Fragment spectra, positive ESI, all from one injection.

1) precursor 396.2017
97.028=145 "C5H5O2+"
125.060=81 "C7H9O2+"
137.060=737 "C8H9O2+"
151.075=48 "C9H11O2+"
153.054=227 "C8H9O3+"
161.059=131 "C10H9O2+"
163.075=579 "C10H11O2+"
175.039=49 "C10H7O3+"
175.075=272 "C11H11O2+"
177.091=999 "C11H13O2+"
187.076=110 "C12H11O2+"
189.091=84 "C12H13O2+"
211.097=97 "C11H15O4+"
219.065=102 "C12H11O4+"
219.101=135 "C13H15O3+"
285.112=44 "C17H17O4+"
299.128=174 "C18H19O4+ (loss of C2H11NO3)"
325.143=91 "C20H21O4+ (loss of H9NO3)"
What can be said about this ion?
C20H30NO7+; most likely C20H26O7 as [M+NH4]+. No structure assigned. Estimated probability 0.96. Observed at 515 s.
Possible structures for C20H26O7 [M+NH4]+ (probability): 4,7,9,9'-Tetrahydroxy-3,3'-dimethoxy-8-O-4'-neolignan, COc1cc(C(O)C(CO)Oc2ccc(CCCO)cc2OC)ccc1O: 0.11 | 7-hydroxysecoisolariciresinol, COc1cc(CC(CO)C(CO)C(O)c2ccc(O)c(OC)c2)ccc1O: 0.06 | not listed: 0.83

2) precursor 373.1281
93.972=59
117.034=119 "C8H5O+"
137.060=305 "C8H9O2+"
145.028=934 "C9H5O2+"
146.032=52
149.060=76 "C9H9O2+"
151.039=72 "C8H7O3+"
151.075=90 "C9H11O2+"
158.955=55
173.061=49
175.076=340 "C11H11O2+"
177.055=999 "C10H9O3+"
193.086=117 "C11H13O3+"
201.055=75 "C12H9O3+"
229.237=56
253.725=55
262.225=60
336.203=52
Best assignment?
The ion is C20H21O7+. Estimated probability 0.96. Observed at 514 s.

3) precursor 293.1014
115.039=294 "C5H7O3+"
129.018=120 "C5H5O4+"
147.043=56 "C9H7O2+"
157.049=999 "C7H9O4+"
159.173=56
228.256=57
229.086=58 "C14H13O3+ (loss of CH2O2 + H2O)"
239.070=462 "C15H11O3+ (loss of 3 H2O)"
257.081=925 "C15H13O4+ (loss of 2 H2O)"
275.090=78 "C15H15O5+ (loss of H2O)"
Which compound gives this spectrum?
C15H17O6+; most likely C15H16O6 as [M+H]+. No structure assigned. Estimated probability 1.00. Observed at 517 s.
Possible structures for C15H16O6 [M+H]+ (probability): Altenuene, COc1cc(O)c2c(c1)C1=CC(O)C(O)CC1(C)OC2=O: 0.10 | not listed: 0.90

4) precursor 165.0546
91.054=109 "C7H7+ (loss of C2H2O3)"
119.049=264 "C8H7O+ (loss of CH2O2)"
142.967=50
147.044=999 "C9H7O2+ (loss of H2O)"
148.047=81
165.055=94 "C9H9O3+ (precursor)"
Which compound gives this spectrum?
The ion is C9H9O3+. Class: Cinnamic acids and derivatives. Estimated probability 1.00. Observed at 514 s.

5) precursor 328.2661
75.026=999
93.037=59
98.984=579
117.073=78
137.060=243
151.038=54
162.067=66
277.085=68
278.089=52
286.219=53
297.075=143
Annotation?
Not annotated. Observed at 515 s.

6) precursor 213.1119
107.049=127 "C7H7O+"
163.039=77
163.075=77 "C10H11O2+ (loss of CH6O2)"
165.055=94 "C9H9O3+ (loss of C2H8O)"
167.070=189 "C9H11O3+ (loss of C2H6O)"
180.078=304 "C10H12O3+•"
195.065=134
195.101=999 "C11H15O3+ (loss of H2O)"
Identity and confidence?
C11H17O4+; most likely C11H16O4 as [M+H]+. No structure assigned. Estimated probability 0.98. Observed at 515 s.

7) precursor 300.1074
175.039=107 "C10H7O3+"
187.901=61
192.994=92
193.049=194 "C10H9O4+"
201.054=999 "C12H9O3+ (loss of CH9NO4)"
202.058=60
203.845=93
204.138=62
209.910=91
212.901=128
215.955=114
219.065=952 "C12H11O4+ (loss of CH7NO3)"
220.069=60
222.240=96
228.831=70
237.075=168 "C12H13O5+ (loss of CH5NO2)"
245.081=144
265.072=54
Best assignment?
The ion is C13H18NO7+. This ion alone may not settle the call. Estimated probability 0.93. Observed at 517 s.

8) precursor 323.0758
137.060=57 "C8H9O2+"
145.028=243 "C9H5O2+"
145.065=58 "C10H9O+"
151.039=131 "C8H7O3+"
161.059=118 "C10H9O2+"
163.039=161 "C9H7O3+"
177.054=987 "C10H9O3+"
181.049=135 "C9H9O4+"
215.070=162 "C13H11O3+"
217.049=164 "C12H9O4+"
229.048=55 "C13H9O4+ (loss of C2H6O4)"
241.048=56 "C14H9O4+ (loss of CH6O4)"
245.044=180 "C13H9O5+ (loss of C2H6O3)"
249.075=59 "C13H13O5+ (loss of C2H2O3)"
259.059=308 "C14H11O5+ (loss of CH2O2 + H2O)"
262.047=143 "C13H10O6+•"
277.070=999 "C14H13O6+ (loss of CH2O2)"
287.056=348 "C15H11O6+ (loss of 2 H2O)"
Which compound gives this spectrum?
C15H15O8+; most likely C15H14O8 as [M+H]+. No structure assigned. Estimated probability 0.95. Observed at 515 s.

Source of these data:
The study covers: Aspergillaceae sp., Meruliaceae sp.
MS platform: Q Exactive Plus
Preparation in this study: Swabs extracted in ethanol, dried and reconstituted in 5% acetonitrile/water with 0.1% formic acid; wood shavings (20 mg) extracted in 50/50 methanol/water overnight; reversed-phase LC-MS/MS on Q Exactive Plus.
Material: unwetted wood shavings
Extract: 50/50 methanol/water
Study: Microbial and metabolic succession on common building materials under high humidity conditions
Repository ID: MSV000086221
